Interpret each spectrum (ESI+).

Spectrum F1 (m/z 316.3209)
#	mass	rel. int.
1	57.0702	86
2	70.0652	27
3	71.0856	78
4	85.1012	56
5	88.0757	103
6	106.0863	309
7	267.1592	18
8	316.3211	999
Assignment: The ion is C19H42NO2+. Estimated probability 1.00. Observed at 10.8 min.
Peak assignments: 316.3211 C19H42NO2+ precursor; 85.1012 C6H13+; 71.0856 C5H11+; 57.0702 C4H9+

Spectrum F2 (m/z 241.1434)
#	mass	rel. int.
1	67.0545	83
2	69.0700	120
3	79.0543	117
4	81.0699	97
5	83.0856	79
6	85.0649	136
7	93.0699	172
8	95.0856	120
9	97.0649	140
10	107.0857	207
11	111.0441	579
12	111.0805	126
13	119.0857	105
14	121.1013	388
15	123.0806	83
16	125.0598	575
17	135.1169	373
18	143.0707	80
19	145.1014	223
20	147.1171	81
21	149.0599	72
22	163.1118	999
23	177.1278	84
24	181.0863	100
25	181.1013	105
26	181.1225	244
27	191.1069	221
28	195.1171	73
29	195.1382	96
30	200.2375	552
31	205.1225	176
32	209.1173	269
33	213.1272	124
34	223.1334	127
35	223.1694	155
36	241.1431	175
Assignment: The ion is C13H21O4+. Estimated probability 0.99. Observed at 10.8 min.
Peak assignments: 241.1431 C13H21O4+ precursor; 223.1334 C13H19O3+ (H2O lost); 209.1173 C12H17O3+ (CH4O lost); 205.1225 C13H17O2+ (2 H2O lost); 195.1382 C12H19O2+ (CH2O2 lost); 191.1069 C12H15O2+ (CH6O2 lost); 181.1225 C11H17O2+ (C2H4O2 lost); 181.0863 C10H13O3+ (C3H8O lost); 177.1278 C12H17O+ (CH2O2 + H2O lost); 163.1118 C11H15O+ (C2H6O3 lost); 147.1171 C11H15+ (C2H6O4 lost); 145.1014 C11H13+ (C2H8O4 lost); 143.0707 C7H11O3+ (C6H10O lost); 135.1169 C10H15+; 125.0598 C7H9O2+; 123.0806 C8H11O+; 121.1013 C9H13+; 119.0857 C9H11+; 111.0805 C7H11O+; 111.0441 C6H7O2+; 107.0857 C8H11+; 97.0649 C6H9O+; 95.0856 C7H11+; 93.0699 C7H9+; 85.0649 C5H9O+; 83.0856 C6H11+; 81.0699 C6H9+; 79.0543 C6H7+; 69.0700 C5H9+; 67.0545 C5H7+

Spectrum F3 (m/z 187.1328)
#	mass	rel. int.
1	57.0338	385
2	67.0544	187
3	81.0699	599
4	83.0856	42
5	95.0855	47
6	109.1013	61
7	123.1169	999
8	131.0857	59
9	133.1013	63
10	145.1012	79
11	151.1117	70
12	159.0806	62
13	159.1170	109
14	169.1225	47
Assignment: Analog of 3-hydroxy-8-undecenoic acid (CCC=CCCCCC(O)CC(=O)O); mass difference -14.0157, -CH2. Formula C10H18O3, [M+H]+. The scaffold is a hypothesis. Observed at 11.0 min.
Peak assignments: 169.1225 C10H17O2+ (H2O lost); 151.1117 C10H15O+ (2 H2O lost); 133.1013 C10H13+ (3 H2O lost); 123.1169 C9H15+ (CH2O2 + H2O lost); 109.1013 C8H13+ (C2H6O3 lost); 95.0855 C7H11+ (C3H8O3 lost); 83.0856 C6H11+; 81.0699 C6H9+; 67.0544 C5H7+; 57.0338 C3H5O+

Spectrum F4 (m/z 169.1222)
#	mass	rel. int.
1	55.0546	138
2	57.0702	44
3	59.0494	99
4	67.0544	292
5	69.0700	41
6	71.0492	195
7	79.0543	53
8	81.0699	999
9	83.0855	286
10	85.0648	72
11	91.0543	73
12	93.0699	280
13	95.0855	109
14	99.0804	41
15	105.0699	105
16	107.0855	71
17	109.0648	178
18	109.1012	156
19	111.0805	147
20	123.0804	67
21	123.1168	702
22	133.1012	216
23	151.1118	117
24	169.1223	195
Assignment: The ion is C10H17O2+. Estimated probability 1.00. Observed at 10.8 min.
Peak assignments: 169.1223 C10H17O2+ precursor; 151.1118 C10H15O+ (H2O lost); 133.1012 C10H13+ (2 H2O lost); 123.1168 C9H15+ (CH2O2 lost); 123.0804 C8H11O+ (C2H6O lost); 111.0805 C7H11O+ (C3H6O lost); 109.1012 C8H13+ (C2H4O2 lost); 109.0648 C7H9O+ (C3H8O lost); 107.0855 C8H11+ (C2H6O2 lost); 105.0699 C8H9+ (C2H8O2 lost); 99.0804 C6H11O+ (C4H6O lost); 95.0855 C7H11+ (C3H6O2 lost); 93.0699 C7H9+ (C3H8O2 lost); 91.0543 C7H7+ (C3H10O2 lost); 85.0648 C5H9O+ (C5H8O lost); 83.0855 C6H11+ (C4H6O2 lost); 81.0699 C6H9+ (C4H8O2 lost); 79.0543 C6H7+ (C4H10O2 lost); 71.0492 C4H7O+ (C6H10O lost); 69.0700 C5H9+; 67.0544 C5H7+; 59.0494 C3H7O+; 57.0702 C4H9+; 55.0546 C4H7+

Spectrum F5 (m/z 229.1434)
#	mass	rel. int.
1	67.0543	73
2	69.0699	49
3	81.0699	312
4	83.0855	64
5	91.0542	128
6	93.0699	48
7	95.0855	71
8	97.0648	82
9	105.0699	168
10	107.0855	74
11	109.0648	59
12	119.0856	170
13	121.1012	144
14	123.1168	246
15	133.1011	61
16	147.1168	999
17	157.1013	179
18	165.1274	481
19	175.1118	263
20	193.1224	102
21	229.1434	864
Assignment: Lipid FA 12:2;O2 (C12H20O4, [M+H]+), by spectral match. Observed at 11.0 min.
Peak assignments: 229.1434 C12H21O4+ precursor; 193.1224 C12H17O2+ (2 H2O lost); 175.1118 C12H15O+ (3 H2O lost); 165.1274 C11H17O+ (CH2O2 + H2O lost); 157.1013 C12H13+ (H8O4 lost); 147.1168 C11H15+ (CH6O4 lost); 133.1011 C10H13+ (C2H8O4 lost); 123.1168 C9H15+; 121.1012 C9H13+; 119.0856 C9H11+; 109.0648 C7H9O+; 107.0855 C8H11+; 105.0699 C8H9+; 97.0648 C6H9O+; 95.0855 C7H11+; 93.0699 C7H9+; 91.0542 C7H7+; 83.0855 C6H11+; 81.0699 C6H9+; 69.0699 C5H9+; 67.0543 C5H7+

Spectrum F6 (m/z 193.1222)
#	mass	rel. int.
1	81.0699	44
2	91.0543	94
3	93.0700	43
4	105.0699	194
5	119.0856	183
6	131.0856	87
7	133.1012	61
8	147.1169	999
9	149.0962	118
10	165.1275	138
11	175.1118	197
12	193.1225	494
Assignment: The ion is C12H17O2+. Estimated probability 1.00. Observed at 10.7 min.
Peak assignments: 193.1225 C12H17O2+ precursor; 175.1118 C12H15O+ (H2O lost); 165.1275 C11H17O+ (CO lost); 149.0962 C10H13O+ (C2H4O lost); 147.1169 C11H15+ (CH2O2 lost); 133.1012 C10H13+ (C2H4O2 lost); 131.0856 C10H11+ (C2H6O2 lost); 119.0856 C9H11+ (C3H6O2 lost); 105.0699 C8H9+ (C4H8O2 lost); 93.0700 C7H9+; 91.0543 C7H7+; 81.0699 C6H9+

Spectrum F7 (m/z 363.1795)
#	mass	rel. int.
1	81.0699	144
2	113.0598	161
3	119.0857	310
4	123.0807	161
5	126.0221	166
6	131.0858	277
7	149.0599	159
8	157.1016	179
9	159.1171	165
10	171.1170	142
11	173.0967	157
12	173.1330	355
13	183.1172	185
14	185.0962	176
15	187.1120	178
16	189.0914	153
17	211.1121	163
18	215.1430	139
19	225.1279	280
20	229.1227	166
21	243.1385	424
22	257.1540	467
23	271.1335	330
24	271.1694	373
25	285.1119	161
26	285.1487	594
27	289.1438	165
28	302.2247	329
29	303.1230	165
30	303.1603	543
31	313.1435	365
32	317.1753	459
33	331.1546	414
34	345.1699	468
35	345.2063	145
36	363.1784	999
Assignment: The ion is C20H27O6+. Estimated probability 0.97. Observed at 10.9 min.
Peak assignments: 363.1784 C20H27O6+ precursor; 345.1699 C20H25O5+ (H2O lost); 331.1546 C19H23O5+ (CH4O lost); 317.1753 C19H25O4+ (CH2O2 lost); 313.1435 C19H21O4+ (CH6O2 lost); 303.1230 C17H19O5+ (C3H8O lost); 289.1438 C17H21O4+ (C3H6O2 lost); 285.1487 C18H21O3+ (C2H6O3 lost); 285.1119 C17H17O4+ (C3H10O2 lost); 271.1694 C18H23O2+ (C2H4O4 lost); 271.1335 C17H19O3+ (C3H8O3 lost); 257.1540 C17H21O2+; 243.1385 C16H19O2+; 229.1227 C15H17O2+; 225.1279 C16H17O+; 215.1430 C15H19O+; 211.1121 C15H15O+; 189.0914 C12H13O2+; 187.1120 C13H15O+; 185.0962 C13H13O+; 183.1172 C14H15+; 173.1330 C13H17+; 173.0967 C12H13O+; 171.1170 C13H15+; 159.1171 C12H15+; 157.1016 C12H13+; 149.0599 C9H9O2+; 131.0858 C10H11+; 123.0807 C8H11O+; 119.0857 C9H11+; 113.0598 C6H9O2+; 81.0699 C6H9+

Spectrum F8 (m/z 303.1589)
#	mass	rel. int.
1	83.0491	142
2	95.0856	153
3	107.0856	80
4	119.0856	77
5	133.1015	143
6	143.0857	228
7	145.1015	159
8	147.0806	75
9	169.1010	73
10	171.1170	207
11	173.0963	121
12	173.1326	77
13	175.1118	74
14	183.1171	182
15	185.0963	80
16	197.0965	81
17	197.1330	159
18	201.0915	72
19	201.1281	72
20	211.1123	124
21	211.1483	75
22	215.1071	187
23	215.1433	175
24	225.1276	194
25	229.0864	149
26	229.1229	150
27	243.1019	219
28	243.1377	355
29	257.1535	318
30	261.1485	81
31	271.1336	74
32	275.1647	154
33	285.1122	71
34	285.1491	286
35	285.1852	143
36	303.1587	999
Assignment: The ion is C18H23O4+. Estimated probability 0.98. Observed at 10.8 min.
Peak assignments: 303.1587 C18H23O4+ precursor; 285.1491 C18H21O3+ (H2O lost); 275.1647 C17H23O3+ (CO lost); 271.1336 C17H19O3+ (CH4O lost); 261.1485 C16H21O3+ (C2H2O lost); 257.1535 C17H21O2+ (CH2O2 lost); 243.1377 C16H19O2+ (C2H4O2 lost); 243.1019 C15H15O3+ (C3H8O lost); 229.1229 C15H17O2+ (C3H6O2 lost); 229.0864 C14H13O3+ (C4H10O lost); 225.1276 C16H17O+ (C2H6O3 lost); 215.1433 C15H19O+ (C3H4O3 lost); 215.1071 C14H15O2+ (C4H8O2 lost); 211.1483 C16H19+ (C2H4O4 lost); 211.1123 C15H15O+ (C3H8O3 lost); 201.1281 C14H17O+; 201.0915 C13H13O2+; 197.1330 C15H17+; 197.0965 C14H13O+; 185.0963 C13H13O+; 183.1171 C14H15+; 175.1118 C12H15O+; 173.1326 C13H17+; 173.0963 C12H13O+; 171.1170 C13H15+; 169.1010 C13H13+; 147.0806 C10H11O+; 145.1015 C11H13+; 143.0857 C11H11+; 133.1015 C10H13+; 119.0856 C9H11+; 107.0856 C8H11+; 95.0856 C7H11+; 83.0491 C5H7O+

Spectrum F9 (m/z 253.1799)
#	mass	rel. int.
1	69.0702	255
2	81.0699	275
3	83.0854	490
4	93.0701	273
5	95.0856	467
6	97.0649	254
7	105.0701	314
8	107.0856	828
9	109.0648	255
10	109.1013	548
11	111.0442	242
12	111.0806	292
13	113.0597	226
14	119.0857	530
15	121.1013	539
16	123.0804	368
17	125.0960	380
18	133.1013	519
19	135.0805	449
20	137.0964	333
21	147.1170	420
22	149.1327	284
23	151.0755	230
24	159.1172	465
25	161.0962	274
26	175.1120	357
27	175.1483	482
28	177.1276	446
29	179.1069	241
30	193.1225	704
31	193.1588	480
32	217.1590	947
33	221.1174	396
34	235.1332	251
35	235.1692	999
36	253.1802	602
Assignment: C15H25O3+; most likely C15H24O3 as [M+H]+. No structure assigned. Estimated probability 0.83. Observed at 11.0 min.
Peak assignments: 253.1802 C15H25O3+ precursor; 235.1692 C15H23O2+ (H2O lost); 217.1590 C15H21O+ (2 H2O lost); 193.1588 C13H21O+ (C2H4O2 lost); 193.1225 C12H17O2+ (C3H8O lost); 179.1069 C11H15O2+ (C4H10O lost); 177.1276 C12H17O+ (C3H8O2 lost); 175.1483 C13H19+ (C2H6O3 lost); 175.1120 C12H15O+ (C3H10O2 lost); 159.1172 C12H15+ (C3H10O3 lost); 151.0755 C9H11O2+; 149.1327 C11H17+; 147.1170 C11H15+; 137.0964 C9H13O+; 135.0805 C9H11O+; 133.1013 C10H13+; 125.0960 C8H13O+; 123.0804 C8H11O+; 121.1013 C9H13+; 119.0857 C9H11+; 113.0597 C6H9O2+; 111.0806 C7H11O+; 111.0442 C6H7O2+; 109.1013 C8H13+; 109.0648 C7H9O+; 107.0856 C8H11+; 105.0701 C8H9+; 97.0649 C6H9O+; 95.0856 C7H11+; 93.0701 C7H9+; 83.0854 C6H11+; 81.0699 C6H9+; 69.0702 C5H9+

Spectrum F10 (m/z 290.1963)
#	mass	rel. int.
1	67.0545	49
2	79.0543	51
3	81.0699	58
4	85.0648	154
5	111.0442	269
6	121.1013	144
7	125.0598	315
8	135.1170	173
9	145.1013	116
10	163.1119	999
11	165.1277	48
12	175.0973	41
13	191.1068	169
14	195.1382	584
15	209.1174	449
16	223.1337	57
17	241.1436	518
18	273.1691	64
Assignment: The ion is C14H28NO5+. Estimated probability 1.00. Observed at 10.8 min.
Peak assignments: 273.1691 C14H25O5+ (NH3 lost); 241.1436 C13H21O4+ (CH7NO lost); 223.1337 C13H19O3+ (CH9NO2 lost); 209.1174 C12H17O3+ (C2H11NO2 lost); 195.1382 C12H19O2+ (C2H9NO3 lost); 191.1068 C12H15O2+ (C2H13NO3 lost); 175.0973 C8H15O4+; 165.1277 C11H17O+; 163.1119 C11H15O+; 145.1013 C11H13+; 135.1170 C10H15+; 125.0598 C7H9O2+; 121.1013 C9H13+; 111.0442 C6H7O2+; 85.0648 C5H9O+; 81.0699 C6H9+; 79.0543 C6H7+; 67.0545 C5H7+

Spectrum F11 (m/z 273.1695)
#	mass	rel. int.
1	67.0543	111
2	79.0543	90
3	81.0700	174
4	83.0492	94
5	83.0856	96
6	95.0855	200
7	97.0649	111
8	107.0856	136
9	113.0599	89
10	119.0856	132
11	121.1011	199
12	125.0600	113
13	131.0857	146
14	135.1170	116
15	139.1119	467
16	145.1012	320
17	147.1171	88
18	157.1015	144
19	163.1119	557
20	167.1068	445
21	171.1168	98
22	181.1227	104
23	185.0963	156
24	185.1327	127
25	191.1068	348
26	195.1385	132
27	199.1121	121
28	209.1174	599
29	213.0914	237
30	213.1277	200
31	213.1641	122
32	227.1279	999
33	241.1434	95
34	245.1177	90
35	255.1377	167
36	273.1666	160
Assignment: C14H25O5+; most likely C14H24O5 as [M+H]+. No structure assigned. Estimated probability 0.97. Observed at 10.9 min.
Peak assignments: 273.1666 C14H25O5+ precursor; 241.1434 C13H21O4+ (CH4O lost); 227.1279 C12H19O4+ (C2H6O lost); 209.1174 C12H17O3+ (C2H8O2 lost); 195.1385 C12H19O2+ (C2H6O3 lost); 191.1068 C12H15O2+ (C2H10O3 lost); 185.0963 C13H13O+ (CH12O4 lost); 181.1227 C11H17O2+ (C3H8O3 lost); 171.1168 C13H15+; 167.1068 C10H15O2+; 163.1119 C11H15O+; 157.1015 C12H13+; 147.1171 C11H15+; 145.1012 C11H13+; 139.1119 C9H15O+; 135.1170 C10H15+; 131.0857 C10H11+; 125.0600 C7H9O2+; 121.1011 C9H13+; 119.0856 C9H11+; 113.0599 C6H9O2+; 107.0856 C8H11+; 97.0649 C6H9O+; 95.0855 C7H11+; 83.0856 C6H11+; 83.0492 C5H7O+; 81.0700 C6H9+; 79.0543 C6H7+; 67.0543 C5H7+

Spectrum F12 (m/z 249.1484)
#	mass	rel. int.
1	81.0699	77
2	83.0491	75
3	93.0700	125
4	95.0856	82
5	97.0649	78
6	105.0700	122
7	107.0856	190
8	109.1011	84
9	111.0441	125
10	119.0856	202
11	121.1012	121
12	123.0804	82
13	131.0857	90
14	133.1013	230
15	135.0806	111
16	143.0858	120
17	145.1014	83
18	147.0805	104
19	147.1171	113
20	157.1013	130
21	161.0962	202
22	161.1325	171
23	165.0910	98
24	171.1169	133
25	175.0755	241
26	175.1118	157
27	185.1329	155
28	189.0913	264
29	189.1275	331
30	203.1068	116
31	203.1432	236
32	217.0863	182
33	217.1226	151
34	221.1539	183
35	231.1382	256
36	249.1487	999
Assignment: C15H21O3+; most likely C15H20O3 as [M+H]+. No structure assigned. Estimated probability 0.82. Observed at 10.9 min.
Peak assignments: 249.1487 C15H21O3+ precursor; 231.1382 C15H19O2+ (H2O lost); 221.1539 C14H21O2+ (CO lost); 217.1226 C14H17O2+ (CH4O lost); 203.1432 C14H19O+ (CH2O2 lost); 203.1068 C13H15O2+ (C2H6O lost); 189.1275 C13H17O+ (C2H4O2 lost); 189.0913 C12H13O2+ (C3H8O lost); 185.1329 C14H17+ (CH2O2 + H2O lost); 175.1118 C12H15O+ (C3H6O2 lost); 175.0755 C11H11O2+ (C4H10O lost); 171.1169 C13H15+ (C2H6O3 lost); 165.0910 C10H13O2+ (C5H8O lost); 161.1325 C12H17+ (C3H4O3 lost); 161.0962 C11H13O+ (C4H8O2 lost); 157.1013 C12H13+ (C3H8O3 lost); 147.1171 C11H15+; 147.0805 C10H11O+; 145.1014 C11H13+; 143.0858 C11H11+; 135.0806 C9H11O+; 133.1013 C10H13+; 131.0857 C10H11+; 123.0804 C8H11O+; 121.1012 C9H13+; 119.0856 C9H11+; 111.0441 C6H7O2+; 109.1011 C8H13+; 107.0856 C8H11+; 105.0700 C8H9+; 97.0649 C6H9O+; 95.0856 C7H11+; 93.0700 C7H9+; 83.0491 C5H7O+; 81.0699 C6H9+

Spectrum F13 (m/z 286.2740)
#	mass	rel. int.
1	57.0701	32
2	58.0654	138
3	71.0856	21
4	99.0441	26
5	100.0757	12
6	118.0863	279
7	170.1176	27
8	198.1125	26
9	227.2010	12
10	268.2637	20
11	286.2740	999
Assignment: The ion is C17H36NO2+. Estimated probability 1.00. Observed at 10.8 min.
Peak assignments: 286.2740 C17H36NO2+ precursor; 268.2637 C17H34NO+ (H2O lost); 227.2010 C14H27O2+ (C3H9N lost); 118.0863 C5H12NO2+; 100.0757 C5H10NO+; 99.0441 C5H7O2+; 71.0856 C5H11+; 58.0654 C3H8N+; 57.0701 C4H9+
Ranked candidates for C17H36NO2 [M]+: 2-carboxyethyl-dodecyl-dimethylazanium, CCCCCCCCCCCC[N+](C)(C)CCC(=O)O, p=43%; not listed, p=57%

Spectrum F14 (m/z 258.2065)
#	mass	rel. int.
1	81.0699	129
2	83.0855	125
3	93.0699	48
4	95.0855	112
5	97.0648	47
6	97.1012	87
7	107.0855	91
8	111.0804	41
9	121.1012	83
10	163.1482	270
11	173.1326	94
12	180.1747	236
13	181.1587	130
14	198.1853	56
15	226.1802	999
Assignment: C14H28NO3+; most likely C14H27NO3 as [M+H]+. No structure assigned. Class: Fatty Acyls. Estimated probability 0.99. Observed at 11.0 min.
Peak assignments: 226.1802 C13H24NO2+ (CH4O lost); 198.1853 C12H24NO+ (C2H4O2 lost); 181.1587 C12H21O+ (C2H7NO2 lost); 180.1747 C12H22N+ (C2H6O3 lost); 173.1326 C13H17+ (CH11NO3 lost); 163.1482 C12H19+ (C2H9NO3 lost); 121.1012 C9H13+; 111.0804 C7H11O+; 107.0855 C8H11+; 97.1012 C7H13+; 97.0648 C6H9O+; 95.0855 C7H11+; 93.0699 C7H9+; 83.0855 C6H11+; 81.0699 C6H9+
Ranked candidates for C14H27NO3 [M+H]+: COC(=O)CCCCCCCCCCCC(N)=O (in silico), p=9%; 14-amino-14-oxotetradecanoic acid, NC(=O)CCCCCCCCCCCCC(=O)O (in silico), p=3%; not listed, p=88%

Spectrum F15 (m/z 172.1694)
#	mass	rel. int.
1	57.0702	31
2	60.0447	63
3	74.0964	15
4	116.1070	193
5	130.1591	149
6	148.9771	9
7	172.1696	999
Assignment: The ion is C10H22NO+. Estimated probability 1.00. Observed at 10.9 min.
Peak assignments: 172.1696 C10H22NO+ precursor; 130.1591 C8H20N+ (C2H2O lost); 116.1070 C6H14NO+ (C4H8 lost); 74.0964 C4H12N+ (C6H10O lost); 60.0447 C2H6NO+; 57.0702 C4H9+

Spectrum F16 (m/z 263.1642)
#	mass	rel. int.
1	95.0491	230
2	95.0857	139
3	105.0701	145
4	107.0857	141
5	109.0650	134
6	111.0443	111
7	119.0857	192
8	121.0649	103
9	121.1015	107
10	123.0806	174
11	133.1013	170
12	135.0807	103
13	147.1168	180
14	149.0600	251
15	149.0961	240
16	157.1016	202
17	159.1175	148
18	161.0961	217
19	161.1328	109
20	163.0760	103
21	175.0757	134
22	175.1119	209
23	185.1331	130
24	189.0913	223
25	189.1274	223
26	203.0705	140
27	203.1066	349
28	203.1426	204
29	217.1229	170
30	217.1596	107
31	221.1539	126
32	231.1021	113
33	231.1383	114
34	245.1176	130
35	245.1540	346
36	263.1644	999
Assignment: The ion is C16H23O3+. Estimated probability 1.00. Observed at 10.9 min.
Peak assignments: 263.1644 C16H23O3+ precursor; 245.1540 C16H21O2+ (H2O lost); 231.1383 C15H19O2+ (CH4O lost); 221.1539 C14H21O2+ (C2H2O lost); 217.1596 C15H21O+ (CH2O2 lost); 217.1229 C14H17O2+ (C2H6O lost); 203.1426 C14H19O+ (C2H4O2 lost); 203.1066 C13H15O2+ (C3H8O lost); 189.1274 C13H17O+ (C3H6O2 lost); 189.0913 C12H13O2+ (C4H10O lost); 185.1331 C14H17+ (C2H6O3 lost); 175.1119 C12H15O+ (C4H8O2 lost); 175.0757 C11H11O2+ (C5H12O lost); 163.0760 C10H11O2+; 161.1328 C12H17+; 161.0961 C11H13O+; 159.1175 C12H15+; 157.1016 C12H13+; 149.0961 C10H13O+; 149.0600 C9H9O2+; 147.1168 C11H15+; 135.0807 C9H11O+; 133.1013 C10H13+; 123.0806 C8H11O+; 121.1015 C9H13+; 121.0649 C8H9O+; 119.0857 C9H11+; 111.0443 C6H7O2+; 109.0650 C7H9O+; 107.0857 C8H11+; 105.0701 C8H9+; 95.0857 C7H11+; 95.0491 C6H7O+

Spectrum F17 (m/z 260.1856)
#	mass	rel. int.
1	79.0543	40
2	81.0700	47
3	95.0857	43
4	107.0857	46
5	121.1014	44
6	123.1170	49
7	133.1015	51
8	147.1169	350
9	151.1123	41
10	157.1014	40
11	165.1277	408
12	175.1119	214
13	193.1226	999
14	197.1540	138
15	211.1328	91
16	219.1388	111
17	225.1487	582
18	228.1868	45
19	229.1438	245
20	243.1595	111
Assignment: The ion is C13H26NO4+. Estimated probability 1.00. Observed at 11.0 min.
Peak assignments: 243.1595 C13H23O4+ (NH3 lost); 229.1438 C12H21O4+ (CH5N lost); 225.1487 C13H21O3+ (H2O + NH3 lost); 211.1328 C12H19O3+ (CH7NO lost); 197.1540 C12H21O2+ (CH5NO2 lost); 193.1226 C12H17O2+ (CH9NO2 lost); 175.1119 C12H15O+ (CH11NO3 lost); 165.1277 C11H17O+ (C2H9NO3 lost); 157.1014 C12H13+; 151.1123 C10H15O+; 147.1169 C11H15+; 133.1015 C10H13+; 123.1170 C9H15+; 121.1014 C9H13+; 107.0857 C8H11+; 95.0857 C7H11+; 81.0700 C6H9+; 79.0543 C6H7+

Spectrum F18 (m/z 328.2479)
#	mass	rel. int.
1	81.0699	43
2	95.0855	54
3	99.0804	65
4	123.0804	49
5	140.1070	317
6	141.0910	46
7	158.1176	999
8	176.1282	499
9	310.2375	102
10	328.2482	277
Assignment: Level 3: C18H33NO4 | [M+H]+ | CC(C)CC1NC(=O)CCCCCCCC(C)OC(=O)CC1O or isomer. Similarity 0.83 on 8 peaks. Observed at 10.8 min.
Peak assignments: 328.2482 C18H34NO4+ precursor; 310.2375 C18H32NO3+ (H2O lost); 176.1282 C8H18NO3+; 158.1176 C8H16NO2+; 140.1070 C8H14NO+; 123.0804 C8H11O+

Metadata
Listed for the study as a whole: Synechococcus, environmental samples
Mass spectrometer: Q Exactive
Preparation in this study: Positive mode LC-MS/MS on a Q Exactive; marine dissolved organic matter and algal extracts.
Method: positive mode MS/MS, Q Exactive
Study: DOM Interlab-LCMS 2021 - lab22
Keywords: interlab study, DOM
